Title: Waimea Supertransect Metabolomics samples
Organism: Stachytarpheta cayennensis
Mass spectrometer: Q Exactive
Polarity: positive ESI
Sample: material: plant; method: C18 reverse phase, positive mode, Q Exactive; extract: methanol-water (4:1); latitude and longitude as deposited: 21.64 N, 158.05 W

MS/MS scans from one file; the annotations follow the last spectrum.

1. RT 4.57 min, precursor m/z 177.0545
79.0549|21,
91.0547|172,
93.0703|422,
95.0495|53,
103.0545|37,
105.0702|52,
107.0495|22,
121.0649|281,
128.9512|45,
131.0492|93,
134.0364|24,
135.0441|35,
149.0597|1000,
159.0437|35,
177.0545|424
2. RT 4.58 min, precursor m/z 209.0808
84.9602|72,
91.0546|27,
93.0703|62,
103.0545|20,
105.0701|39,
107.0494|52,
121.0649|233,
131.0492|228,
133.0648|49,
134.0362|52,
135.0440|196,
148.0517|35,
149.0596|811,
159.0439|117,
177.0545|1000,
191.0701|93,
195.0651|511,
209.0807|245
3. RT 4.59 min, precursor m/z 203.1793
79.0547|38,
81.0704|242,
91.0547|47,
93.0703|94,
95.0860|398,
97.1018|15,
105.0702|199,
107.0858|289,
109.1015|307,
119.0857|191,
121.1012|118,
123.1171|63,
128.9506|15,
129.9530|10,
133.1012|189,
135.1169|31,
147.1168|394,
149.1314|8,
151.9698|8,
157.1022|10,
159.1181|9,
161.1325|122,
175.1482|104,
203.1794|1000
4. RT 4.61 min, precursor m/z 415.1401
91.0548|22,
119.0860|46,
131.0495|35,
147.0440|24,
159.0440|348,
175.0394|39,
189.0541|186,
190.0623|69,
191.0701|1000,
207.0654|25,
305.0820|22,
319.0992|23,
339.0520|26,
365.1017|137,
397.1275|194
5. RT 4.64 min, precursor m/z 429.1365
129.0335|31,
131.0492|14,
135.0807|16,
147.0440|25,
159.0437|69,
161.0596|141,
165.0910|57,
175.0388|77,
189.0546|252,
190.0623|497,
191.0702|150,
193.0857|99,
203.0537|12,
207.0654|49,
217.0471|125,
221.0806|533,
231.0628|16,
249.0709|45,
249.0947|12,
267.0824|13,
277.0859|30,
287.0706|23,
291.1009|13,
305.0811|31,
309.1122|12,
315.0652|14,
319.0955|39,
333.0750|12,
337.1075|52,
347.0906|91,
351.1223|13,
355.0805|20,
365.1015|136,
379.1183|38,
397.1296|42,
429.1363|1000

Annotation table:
1 (177.0545): The ion is C10H9O3+. Likely class: Benzofurans.
Peak formulas, by exact mass: 177.0545 C10H9O3+ (precursor); 149.0597 C9H9O2+ loss of CO; 131.0492 C9H7O+ loss of CH2O2; 121.0649 C8H9O+ loss of C2O2; 105.0702 C8H9+ loss of C2O3; 95.0495 C6H7O+ loss of C4H2O2; 93.0703 C7H9+ loss of C3O3; 91.0547 C7H7+ loss of C3H2O3
2 (209.0808): The ion is C11H13O4+. Possibly formed in the source.
Peak formulas, by exact mass: 209.0807 C11H13O4+ (precursor); 195.0651 C10H11O4+ loss of CH2; 191.0701 C11H11O3+ loss of H2O; 177.0545 C10H9O3+ loss of CH4O; 159.0439 C10H7O2+ loss of CH6O2; 149.0596 C9H9O2+ loss of C2H4O2; 135.0440 C8H7O2+ loss of C3H6O2; 133.0648 C9H9O+ loss of C2H4O3; 131.0492 C9H7O+ loss of C2H6O3; 121.0649 C8H9O+ loss of C3H4O3; 107.0494 C7H7O+ loss of C4H6O3; 93.0703 C7H9+ loss of C4H4O4
3 (203.1793): The ion is C15H23+.
Peak formulas, by exact mass: 203.1794 C15H23+ (precursor); 175.1482 C13H19+ loss of C2H4; 161.1325 C12H17+ loss of C3H6; 147.1168 C11H15+ loss of C4H8; 135.1169 C10H15+ loss of C5H8; 133.1012 C10H13+ loss of C5H10; 123.1171 C9H15+ loss of C6H8; 121.1012 C9H13+ loss of C6H10; 119.0857 C9H11+ loss of C6H12; 109.1015 C8H13+ loss of C7H10; 107.0858 C8H11+ loss of C7H12; 105.0702 C8H9+ loss of C7H14; 95.0860 C7H11+ loss of C8H12; 93.0703 C7H9+ loss of C8H14; 91.0547 C7H7+ loss of C8H16; 81.0704 C6H9+ loss of C9H14; 79.0547 C6H7+ loss of C9H16
4 (415.1401): The ion is C22H23O8+.
Peak formulas, by exact mass: 397.1275 C22H21O7+ loss of H2O; 365.1017 C21H17O6+ loss of CH6O2; 191.0701 C11H11O3+; 189.0541 C11H9O3+; 159.0440 C10H7O2+; 119.0860 C9H11+
5 (429.1365): C17H26NaO11+; most likely C17H26O11 as [M+Na]+. No structure assigned. Another ion of the same compound would help confirm this.
Peak formulas, by exact mass: 429.1363 C17H26NaO11+ (precursor); 221.0806 C12H13O4+; 217.0471 C10H10NaO4+; 207.0654 C11H11O4+; 193.0857 C11H13O3+; 191.0702 C11H11O3+; 190.0623 C11H10O3+•; 189.0546 C11H9O3+; 175.0388 C10H7O3+; 165.0910 C10H13O2+; 161.0596 C10H9O2+; 159.0437 C10H7O2+; 147.0440 C9H7O2+; 129.0335 C9H5O+
